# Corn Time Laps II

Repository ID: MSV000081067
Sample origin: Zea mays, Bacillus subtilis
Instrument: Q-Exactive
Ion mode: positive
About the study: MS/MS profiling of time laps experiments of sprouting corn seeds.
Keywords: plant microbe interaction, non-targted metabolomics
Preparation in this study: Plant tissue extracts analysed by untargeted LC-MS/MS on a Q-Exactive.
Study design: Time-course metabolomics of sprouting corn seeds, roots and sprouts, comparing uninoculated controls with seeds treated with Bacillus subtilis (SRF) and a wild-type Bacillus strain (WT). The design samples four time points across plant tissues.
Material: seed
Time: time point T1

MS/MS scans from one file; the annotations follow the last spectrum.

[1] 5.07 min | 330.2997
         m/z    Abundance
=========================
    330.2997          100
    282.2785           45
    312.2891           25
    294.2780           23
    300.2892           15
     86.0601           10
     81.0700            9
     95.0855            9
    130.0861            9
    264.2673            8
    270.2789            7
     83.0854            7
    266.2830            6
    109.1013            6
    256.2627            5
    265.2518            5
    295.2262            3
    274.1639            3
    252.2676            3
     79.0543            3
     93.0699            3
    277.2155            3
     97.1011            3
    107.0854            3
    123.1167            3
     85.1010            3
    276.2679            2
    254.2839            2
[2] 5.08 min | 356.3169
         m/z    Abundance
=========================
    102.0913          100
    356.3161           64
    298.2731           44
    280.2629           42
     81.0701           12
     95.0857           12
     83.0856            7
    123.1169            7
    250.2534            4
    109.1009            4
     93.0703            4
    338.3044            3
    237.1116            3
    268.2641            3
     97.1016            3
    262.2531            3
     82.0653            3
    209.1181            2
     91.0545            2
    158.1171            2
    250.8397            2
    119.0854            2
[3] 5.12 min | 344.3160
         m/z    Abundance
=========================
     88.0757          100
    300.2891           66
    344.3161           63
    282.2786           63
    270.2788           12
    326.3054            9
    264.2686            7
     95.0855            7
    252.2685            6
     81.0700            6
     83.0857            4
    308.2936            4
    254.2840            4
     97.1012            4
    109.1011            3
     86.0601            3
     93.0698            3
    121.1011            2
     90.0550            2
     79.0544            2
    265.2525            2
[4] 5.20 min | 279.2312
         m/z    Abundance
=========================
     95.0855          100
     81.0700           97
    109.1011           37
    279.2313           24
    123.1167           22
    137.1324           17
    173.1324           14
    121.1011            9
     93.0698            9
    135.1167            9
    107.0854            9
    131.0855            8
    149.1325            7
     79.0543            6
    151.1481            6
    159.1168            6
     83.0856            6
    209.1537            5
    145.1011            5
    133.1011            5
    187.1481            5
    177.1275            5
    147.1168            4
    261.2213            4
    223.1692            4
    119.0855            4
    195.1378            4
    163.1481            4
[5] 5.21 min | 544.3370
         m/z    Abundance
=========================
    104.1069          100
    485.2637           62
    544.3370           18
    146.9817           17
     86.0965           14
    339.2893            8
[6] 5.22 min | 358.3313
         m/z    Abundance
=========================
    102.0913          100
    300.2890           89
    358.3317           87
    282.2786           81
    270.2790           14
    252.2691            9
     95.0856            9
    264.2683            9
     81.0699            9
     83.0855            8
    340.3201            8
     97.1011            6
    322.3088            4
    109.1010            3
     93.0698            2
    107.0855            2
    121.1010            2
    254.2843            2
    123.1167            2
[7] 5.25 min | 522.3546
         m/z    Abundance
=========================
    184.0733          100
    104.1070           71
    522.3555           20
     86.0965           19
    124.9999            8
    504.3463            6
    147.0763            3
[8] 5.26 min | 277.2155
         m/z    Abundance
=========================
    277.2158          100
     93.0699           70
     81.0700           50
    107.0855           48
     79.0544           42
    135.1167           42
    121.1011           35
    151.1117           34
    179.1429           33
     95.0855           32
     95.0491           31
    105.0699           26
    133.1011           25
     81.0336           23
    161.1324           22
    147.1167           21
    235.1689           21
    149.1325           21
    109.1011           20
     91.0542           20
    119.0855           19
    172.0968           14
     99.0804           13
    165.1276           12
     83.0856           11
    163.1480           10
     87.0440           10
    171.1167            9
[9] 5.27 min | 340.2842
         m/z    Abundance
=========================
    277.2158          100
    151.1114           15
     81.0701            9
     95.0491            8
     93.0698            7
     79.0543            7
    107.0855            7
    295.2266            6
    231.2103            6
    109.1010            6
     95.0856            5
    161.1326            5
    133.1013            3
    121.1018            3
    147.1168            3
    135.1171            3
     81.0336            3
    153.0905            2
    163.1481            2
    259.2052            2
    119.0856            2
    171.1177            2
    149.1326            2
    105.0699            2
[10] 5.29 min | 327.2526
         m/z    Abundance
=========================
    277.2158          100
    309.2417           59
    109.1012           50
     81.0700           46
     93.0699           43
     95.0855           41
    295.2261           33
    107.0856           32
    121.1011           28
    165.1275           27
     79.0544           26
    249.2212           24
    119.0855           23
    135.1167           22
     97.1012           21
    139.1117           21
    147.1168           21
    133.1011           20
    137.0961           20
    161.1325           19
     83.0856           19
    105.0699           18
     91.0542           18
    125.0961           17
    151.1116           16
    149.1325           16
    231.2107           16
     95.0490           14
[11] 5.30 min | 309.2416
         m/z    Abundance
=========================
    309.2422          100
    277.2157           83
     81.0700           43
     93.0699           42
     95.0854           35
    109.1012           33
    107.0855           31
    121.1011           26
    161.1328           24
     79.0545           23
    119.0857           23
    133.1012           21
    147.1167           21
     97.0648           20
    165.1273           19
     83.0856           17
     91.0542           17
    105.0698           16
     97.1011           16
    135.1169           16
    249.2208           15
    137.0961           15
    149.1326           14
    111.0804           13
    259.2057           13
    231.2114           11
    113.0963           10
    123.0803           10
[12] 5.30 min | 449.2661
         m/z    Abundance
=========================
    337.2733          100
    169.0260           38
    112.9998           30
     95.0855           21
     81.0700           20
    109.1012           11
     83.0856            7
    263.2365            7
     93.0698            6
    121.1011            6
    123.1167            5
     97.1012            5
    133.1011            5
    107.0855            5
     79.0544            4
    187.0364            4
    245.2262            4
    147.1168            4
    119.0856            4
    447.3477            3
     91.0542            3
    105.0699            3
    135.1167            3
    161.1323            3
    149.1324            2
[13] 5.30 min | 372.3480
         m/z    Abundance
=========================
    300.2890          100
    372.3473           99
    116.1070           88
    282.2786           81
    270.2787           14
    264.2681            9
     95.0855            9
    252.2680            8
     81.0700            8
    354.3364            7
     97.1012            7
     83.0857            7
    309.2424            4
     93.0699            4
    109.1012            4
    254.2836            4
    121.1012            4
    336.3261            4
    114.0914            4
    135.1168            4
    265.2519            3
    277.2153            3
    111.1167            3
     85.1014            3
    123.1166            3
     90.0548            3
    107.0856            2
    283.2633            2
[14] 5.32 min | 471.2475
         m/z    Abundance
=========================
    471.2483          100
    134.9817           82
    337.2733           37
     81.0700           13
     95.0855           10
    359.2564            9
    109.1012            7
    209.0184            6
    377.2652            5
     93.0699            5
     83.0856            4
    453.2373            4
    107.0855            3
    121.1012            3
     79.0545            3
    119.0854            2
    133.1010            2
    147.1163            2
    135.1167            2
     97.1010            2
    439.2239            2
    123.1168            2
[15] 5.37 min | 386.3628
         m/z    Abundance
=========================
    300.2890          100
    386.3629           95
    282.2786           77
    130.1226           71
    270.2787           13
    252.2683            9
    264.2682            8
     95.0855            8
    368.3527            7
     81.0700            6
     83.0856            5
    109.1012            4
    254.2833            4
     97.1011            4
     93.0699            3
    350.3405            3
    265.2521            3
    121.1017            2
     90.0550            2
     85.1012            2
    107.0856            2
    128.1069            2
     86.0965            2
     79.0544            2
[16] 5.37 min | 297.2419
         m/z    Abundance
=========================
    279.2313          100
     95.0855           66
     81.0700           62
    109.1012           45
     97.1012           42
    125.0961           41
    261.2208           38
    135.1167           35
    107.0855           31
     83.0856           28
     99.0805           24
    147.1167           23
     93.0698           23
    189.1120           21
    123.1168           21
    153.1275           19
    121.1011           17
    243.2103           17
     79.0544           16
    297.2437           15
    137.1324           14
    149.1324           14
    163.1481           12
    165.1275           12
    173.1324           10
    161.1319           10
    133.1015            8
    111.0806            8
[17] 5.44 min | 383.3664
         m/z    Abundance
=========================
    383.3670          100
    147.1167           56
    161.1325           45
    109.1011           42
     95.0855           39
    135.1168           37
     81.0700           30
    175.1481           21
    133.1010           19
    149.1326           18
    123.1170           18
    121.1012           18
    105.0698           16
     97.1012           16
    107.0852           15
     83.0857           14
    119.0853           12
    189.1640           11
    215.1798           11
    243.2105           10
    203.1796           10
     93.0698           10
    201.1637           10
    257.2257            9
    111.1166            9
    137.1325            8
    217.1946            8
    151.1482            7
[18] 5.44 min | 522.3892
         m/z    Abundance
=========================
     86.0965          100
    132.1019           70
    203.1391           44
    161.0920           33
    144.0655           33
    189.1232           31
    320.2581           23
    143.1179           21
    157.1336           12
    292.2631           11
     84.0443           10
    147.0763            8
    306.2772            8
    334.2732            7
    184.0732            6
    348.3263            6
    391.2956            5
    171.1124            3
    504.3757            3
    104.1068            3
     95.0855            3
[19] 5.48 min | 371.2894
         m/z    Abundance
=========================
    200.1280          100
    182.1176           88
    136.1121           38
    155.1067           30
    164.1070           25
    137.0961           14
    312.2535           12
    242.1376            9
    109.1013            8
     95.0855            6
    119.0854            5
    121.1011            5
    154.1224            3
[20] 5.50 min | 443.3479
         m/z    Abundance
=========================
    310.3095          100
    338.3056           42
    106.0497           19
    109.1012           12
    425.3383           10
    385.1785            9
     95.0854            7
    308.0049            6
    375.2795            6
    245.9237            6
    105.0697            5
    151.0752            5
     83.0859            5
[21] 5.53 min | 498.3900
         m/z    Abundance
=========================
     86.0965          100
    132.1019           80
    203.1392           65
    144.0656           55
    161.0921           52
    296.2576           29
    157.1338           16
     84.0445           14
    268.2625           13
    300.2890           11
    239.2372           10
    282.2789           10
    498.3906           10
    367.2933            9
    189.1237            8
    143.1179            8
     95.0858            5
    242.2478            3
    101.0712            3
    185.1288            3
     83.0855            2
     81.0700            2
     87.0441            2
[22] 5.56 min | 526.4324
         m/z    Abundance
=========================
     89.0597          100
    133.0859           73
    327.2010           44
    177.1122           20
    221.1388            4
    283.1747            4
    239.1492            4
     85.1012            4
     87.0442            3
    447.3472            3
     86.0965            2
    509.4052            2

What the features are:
1 (330.2997): Composition C19H40NO3+; not identified further.
Annotated peaks: 330.2997 = C19H40NO3+ precursor; 312.2891 = C19H38NO2+; 300.2892 = C18H38NO2+; 294.2780 = C19H36NO+; 282.2785 = C18H36NO+; 270.2789 = C17H36NO+; 266.2830 = C18H36N+; 265.2518 = C18H33O+; 264.2673 = C18H34N+; 256.2627 = C16H34NO+; 252.2676 = C17H34N+; 130.0861 = C6H12NO2+; 123.1167 = C9H15+; 109.1013 = C8H13+; 107.0854 = C8H11+; 97.1011 = C7H13+; 95.0855 = C7H11+; 93.0699 = C7H9+; 86.0601 = C4H8NO+; 85.1010 = C6H13+; 83.0854 = C6H11+; 81.0700 = C6H9+; 79.0543 = C6H7+
2 (356.3169): Ion formula probably C21H42NO3+.
Annotated peaks: 356.3161 = C21H42NO3+ precursor; 298.2731 = C18H36NO2+; 280.2629 = C18H34NO+; 250.2534 = C17H32N+; 123.1169 = C9H15+; 102.0913 = C5H12NO+; 95.0857 = C7H11+; 83.0856 = C6H11+; 81.0701 = C6H9+
3 (344.3160): Composition C20H42NO3+; not identified further.
Annotated peaks: 344.3161 = C20H42NO3+ precursor; 326.3054 = C20H40NO2+; 308.2936 = C20H38NO+; 300.2891 = C18H38NO2+; 282.2786 = C18H36NO+; 270.2788 = C17H36NO+; 264.2686 = C18H34N+; 252.2685 = C17H34N+; 95.0855 = C7H11+; 88.0757 = C4H10NO+; 83.0857 = C6H11+; 81.0700 = C6H9+
4 (279.2312): FA 18:3, C18H30O2, [M+H]+ (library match). The chain is known only by its carbons and double bonds.
Annotated peaks: 279.2313 = C18H31O2+ precursor; 261.2213 = C18H29O+; 223.1692 = C14H23O2+; 209.1537 = C13H21O2+; 195.1378 = C12H19O2+; 177.1275 = C12H17O+; 163.1481 = C12H19+; 151.1481 = C11H19+; 149.1325 = C11H17+; 147.1168 = C11H15+; 145.1011 = C11H13+; 137.1324 = C10H17+; 135.1167 = C10H15+; 133.1011 = C10H13+; 131.0855 = C10H11+; 123.1167 = C9H15+; 121.1011 = C9H13+; 119.0855 = C9H11+; 109.1011 = C8H13+; 107.0854 = C8H11+; 95.0855 = C7H11+; 93.0698 = C7H9+; 83.0856 = C6H11+; 81.0700 = C6H9+; 79.0543 = C6H7+
5 (544.3370): C26H52NO7P, seen as [M+Na]+: LPC 18:1.
Annotated peaks: 544.3370 = C26H52NNaO7P+ precursor; 485.2637 = C23H43NaO7P+; 146.9817 = C2H5NaO4P+; 104.1069 = C5H14NO+; 86.0965 = C5H12N+
6 (358.3313): C21H44NO3+; most likely C21H43NO3 as [M+H]+. No structure assigned.
Ranked candidates for C21H43NO3 [M+H]+: CCCCCCCCCCCCCCC1OC(C)(C)OC1C(N)CO (14%); CCCCCCCCCCCCCCC(O)C1OC(C)(C)OCC1N (6%); other (80%)
Annotated peaks: 358.3317 = C21H44NO3+ precursor; 340.3201 = C21H42NO2+; 300.2890 = C18H38NO2+; 282.2786 = C18H36NO+; 270.2790 = C17H36NO+; 264.2683 = C18H34N+; 252.2691 = C17H34N+; 102.0913 = C5H12NO+; 97.1011 = C7H13+; 95.0856 = C7H11+; 83.0855 = C6H11+; 81.0699 = C6H9+
7 (522.3546): LPC 18:1, C26H52NO7P, [M+H]+; lysophosphatidylcholine by its class-specific fragments. Double-bond position and branching are not determined.
Annotated peaks: 522.3555 = C26H53NO7P+ precursor; 504.3463 = C26H51NO6P+; 184.0733 = C5H15NO4P+; 124.9999 = C2H6O4P+; 104.1070 = C5H14NO+; 86.0965 = C5H12N+
8 (277.2155): Composition C18H29O2+; not identified further.
Annotated peaks: 277.2158 = C18H29O2+ precursor; 235.1689 = C15H23O2+; 179.1429 = C12H19O+; 165.1276 = C11H17O+; 163.1480 = C12H19+; 161.1324 = C12H17+; 151.1117 = C10H15O+; 149.1325 = C11H17+; 147.1167 = C11H15+; 135.1167 = C10H15+; 133.1011 = C10H13+; 121.1011 = C9H13+; 119.0855 = C9H11+; 109.1011 = C8H13+; 107.0855 = C8H11+; 105.0699 = C8H9+; 99.0804 = C6H11O+; 95.0855 = C7H11+; 95.0491 = C6H7O+; 93.0699 = C7H9+; 91.0542 = C7H7+; 87.0440 = C4H7O2+; 83.0856 = C6H11+; 81.0700 = C6H9+; 81.0336 = C5H5O+; 79.0544 = C6H7+
9 (340.2842): C20H38NO3+; most likely C20H34O3 as [M+NH4]+. No structure assigned.
Annotated peaks: 295.2266 = C18H31O3+; 277.2158 = C18H29O2+; 231.2103 = C17H27+; 161.1326 = C12H17+; 151.1114 = C10H15O+; 109.1010 = C8H13+; 107.0855 = C8H11+; 95.0856 = C7H11+; 95.0491 = C6H7O+; 93.0698 = C7H9+; 81.0701 = C6H9+; 79.0543 = C6H7+
10 (327.2526): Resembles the [M+H]+ spectrum of methyl (2E,6E,10R)-10,11-dihydroxy-3,7,11-trimethyldodeca-2,6-dienoate (COC(=O)C=C(C)CCC=C(C)CCC(O)C(C)(C)O, m/z 285.2060); the precursor differs by +C3H6. Formula C19H34O4, [M+H]+. Treat the relationship as a lead only.
Annotated peaks: 309.2417 = C19H33O3+; 295.2261 = C18H31O3+; 277.2158 = C18H29O2+; 249.2212 = C17H29O+; 231.2107 = C17H27+; 165.1275 = C11H17O+; 161.1325 = C12H17+; 151.1116 = C10H15O+; 149.1325 = C11H17+; 147.1168 = C11H15+; 137.0961 = C9H13O+; 135.1167 = C10H15+; 133.1011 = C10H13+; 125.0961 = C8H13O+; 121.1011 = C9H13+; 119.0855 = C9H11+; 109.1012 = C8H13+; 107.0856 = C8H11+; 105.0699 = C8H9+; 97.1012 = C7H13+; 95.0855 = C7H11+; 95.0490 = C6H7O+; 93.0699 = C7H9+; 91.0542 = C7H7+; 83.0856 = C6H11+; 81.0700 = C6H9+; 79.0544 = C6H7+
11 (309.2416): Composition C19H33O3+; not identified further. Likely class: Fatty Acyls.
Annotated peaks: 309.2422 = C19H33O3+ precursor; 277.2157 = C18H29O2+; 259.2057 = C18H27O+; 249.2208 = C17H29O+; 231.2114 = C17H27+; 165.1273 = C11H17O+; 161.1328 = C12H17+; 149.1326 = C11H17+; 147.1167 = C11H15+; 137.0961 = C9H13O+; 135.1169 = C10H15+; 133.1012 = C10H13+; 123.0803 = C8H11O+; 121.1011 = C9H13+; 119.0857 = C9H11+; 113.0963 = C7H13O+; 111.0804 = C7H11O+; 109.1012 = C8H13+; 107.0855 = C8H11+; 105.0698 = C8H9+; 97.1011 = C7H13+; 97.0648 = C6H9O+; 95.0854 = C7H11+; 93.0699 = C7H9+; 91.0542 = C7H7+; 83.0856 = C6H11+; 81.0700 = C6H9+; 79.0545 = C6H7+
12 (449.2661): C22H42O7P+; most likely C22H41O7P as [M+H]+. No structure assigned.
Ranked candidates for C22H41O7P [M+H]+: CCCCCC=CCC=CCCCCCCCC(=O)OCC(O)COP(=O)(O)OC (44%); CCCCCC=CCC=CCCCCCCCC(=O)OC(CO)COP(=O)(O)OC (in silico) (5%); other (51%)
Annotated peaks: 337.2733 = C21H37O3+; 263.2365 = C18H31O+; 245.2262 = C18H29+; 187.0364 = C4H12O6P+; 169.0260 = C4H10O5P+; 133.1011 = C10H13+; 123.1167 = C9H15+; 121.1011 = C9H13+; 112.9998 = CH6O4P+; 109.1012 = C8H13+; 107.0855 = C8H11+; 97.1012 = C7H13+; 95.0855 = C7H11+; 93.0698 = C7H9+; 83.0856 = C6H11+; 81.0700 = C6H9+; 79.0544 = C6H7+
13 (372.3480): C22H46NO3+; most likely C22H45NO3 as [M+H]+. No structure assigned.
Annotated peaks: 372.3473 = C22H46NO3+ precursor; 354.3364 = C22H44NO2+; 300.2890 = C18H38NO2+; 282.2786 = C18H36NO+; 270.2787 = C17H36NO+; 254.2836 = C17H36N+; 252.2680 = C17H34N+; 116.1070 = C6H14NO+; 109.1012 = C8H13+; 97.1012 = C7H13+; 95.0855 = C7H11+; 93.0699 = C7H9+; 83.0857 = C6H11+; 81.0700 = C6H9+
14 (471.2475): C22H41NaO7P+; most likely C22H41O7P as [M+Na]+. No structure assigned. Likely class: Glycerophospholipids.
Ranked candidates for C22H41O7P [M+Na]+: CCCCCC=CCC=CCCCCCCCC(=O)OCC(O)COP(=O)(O)OC (43%); CCCCCC=CCC=CCCCCCCCC(=O)OC(CO)COP(=O)(O)OC (in silico) (6%); other (51%)
Annotated peaks: 471.2483 = C22H41NaO7P+ precursor; 453.2373 = C22H39NaO6P+; 377.2652 = C21H38NaO4+; 359.2564 = C21H36NaO3+; 209.0184 = C4H11NaO6P+; 134.9817 = CH5NaO4P+; 109.1012 = C8H13+; 95.0855 = C7H11+; 93.0699 = C7H9+; 83.0856 = C6H11+; 81.0700 = C6H9+
15 (386.3628): C23H48NO3+; most likely C23H47NO3 as [M+H]+. No structure assigned.
Annotated peaks: 386.3629 = C23H48NO3+ precursor; 368.3527 = C23H46NO2+; 300.2890 = C18H38NO2+; 282.2786 = C18H36NO+; 270.2787 = C17H36NO+; 254.2833 = C17H36N+; 252.2683 = C17H34N+; 130.1226 = C7H16NO+; 109.1012 = C8H13+; 95.0855 = C7H11+; 83.0856 = C6H11+; 81.0700 = C6H9+
16 (297.2419): Composition C18H33O3+; not identified further.
Annotated peaks: 297.2437 = C18H33O3+ precursor; 279.2313 = C18H31O2+; 261.2208 = C18H29O+; 243.2103 = C18H27+; 165.1275 = C11H17O+; 163.1481 = C12H19+; 161.1319 = C12H17+; 153.1275 = C10H17O+; 149.1324 = C11H17+; 147.1167 = C11H15+; 137.1324 = C10H17+; 135.1167 = C10H15+; 133.1015 = C10H13+; 125.0961 = C8H13O+; 123.1168 = C9H15+; 121.1011 = C9H13+; 111.0806 = C7H11O+; 109.1012 = C8H13+; 107.0855 = C8H11+; 99.0805 = C6H11O+; 97.1012 = C7H13+; 95.0855 = C7H11+; 93.0698 = C7H9+; 83.0856 = C6H11+; 81.0700 = C6H9+; 79.0544 = C6H7+
17 (383.3664): Composition C28H47+; not identified further. Likely class: Steroids and steroid derivatives.
Ranked candidates: Campesterol, CC(C)C(C)CCC(C)C1CCC2C3CC=C4CC(O)CCC4(C)C3CCC12C as [M+H-H2O]+ (26%); 6alpha-hydroxycampestanol, CC(C)C(C)CCC(C)C1CCC2C3CC(O)C4CC(O)CCC4(C)C3CCC12C as [M+H-2H2O]+ (4%); other (70%)
Annotated peaks: 383.3670 = C28H47+ precursor; 257.2257 = C19H29+; 243.2105 = C18H27+; 217.1946 = C16H25+; 215.1798 = C16H23+; 203.1796 = C15H23+; 201.1637 = C15H21+; 189.1640 = C14H21+; 175.1481 = C13H19+; 161.1325 = C12H17+; 151.1482 = C11H19+; 149.1326 = C11H17+; 147.1167 = C11H15+; 137.1325 = C10H17+; 135.1168 = C10H15+; 133.1010 = C10H13+; 123.1170 = C9H15+; 121.1012 = C9H13+; 119.0853 = C9H11+; 111.1166 = C8H15+; 109.1011 = C8H13+; 107.0852 = C8H11+; 105.0698 = C8H9+; 97.1012 = C7H13+; 95.0855 = C7H11+; 93.0698 = C7H9+; 83.0857 = C6H11+; 81.0700 = C6H9+
18 (522.3892): C29H52N3O5+; most likely C29H51N3O5 as [M+H]+. No structure assigned.
Annotated peaks: 391.2956 = C23H39N2O3+; 348.3263 = C23H42NO+; 334.2732 = C21H36NO2+; 320.2581 = C20H34NO2+; 292.2631 = C19H34NO+; 203.1391 = C9H19N2O3+; 189.1232 = C8H17N2O3+; 161.0920 = C6H13N2O3+; 157.1336 = C8H17N2O+; 147.0763 = C5H11N2O3+; 144.0655 = C6H10NO3+; 143.1179 = C7H15N2O+; 132.1019 = C6H14NO2+; 86.0965 = C5H12N+; 84.0443 = C4H6NO+
19 (371.2894): Composition C20H39N2O4+; not identified further.
Annotated peaks: 312.2535 = C18H34NO3+; 242.1376 = C12H20NO4+; 200.1280 = C10H18NO3+; 182.1176 = C10H16NO2+; 164.1070 = C10H14NO+; 155.1067 = C9H15O2+; 137.0961 = C9H13O+; 136.1121 = C9H14N+; 121.1011 = C9H13+; 119.0854 = C9H11+; 109.1013 = C8H13+; 95.0855 = C7H11+
20 (443.3479): Ion formula probably C24H47N2O5+.
Annotated peaks: 425.3383 = C24H45N2O4+; 338.3056 = C21H40NO2+; 310.3095 = C20H40NO+; 151.0752 = C9H11O2+; 109.1012 = C8H13+; 106.0497 = C3H8NO3+; 105.0697 = C8H9+; 95.0854 = C7H11+; 83.0859 = C6H11+
21 (498.3900): C27H52N3O5+; most likely C27H51N3O5 as [M+H]+. No structure assigned.
Annotated peaks: 498.3906 = C27H52N3O5+ precursor; 367.2933 = C21H39N2O3+; 300.2890 = C18H38NO2+; 296.2576 = C18H34NO2+; 282.2789 = C18H36NO+; 268.2625 = C17H34NO+; 239.2372 = C16H31O+; 203.1392 = C9H19N2O3+; 189.1237 = C8H17N2O3+; 161.0921 = C6H13N2O3+; 157.1338 = C8H17N2O+; 144.0656 = C6H10NO3+; 143.1179 = C7H15N2O+; 132.1019 = C6H14NO2+; 95.0858 = C7H11+; 86.0965 = C5H12N+; 84.0445 = C4H6NO+
22 (526.4324): C27H60NO8+; most likely C27H56O8 as [M+NH4]+. No structure assigned.
Ranked candidates for C27H56O8 [M+NH4]+: CCCCCCCCCCCCCOCCOCCOCCOCCOCCOCCOCCO (19%); CCCCCCCCCCCC(C)OCCOCCOCCOCCOCCOCCOCCO (in silico) (10%); other (71%)
Annotated peaks: 327.2010 = C14H31O8+; 283.1747 = C12H27O7+; 239.1492 = C10H23O6+
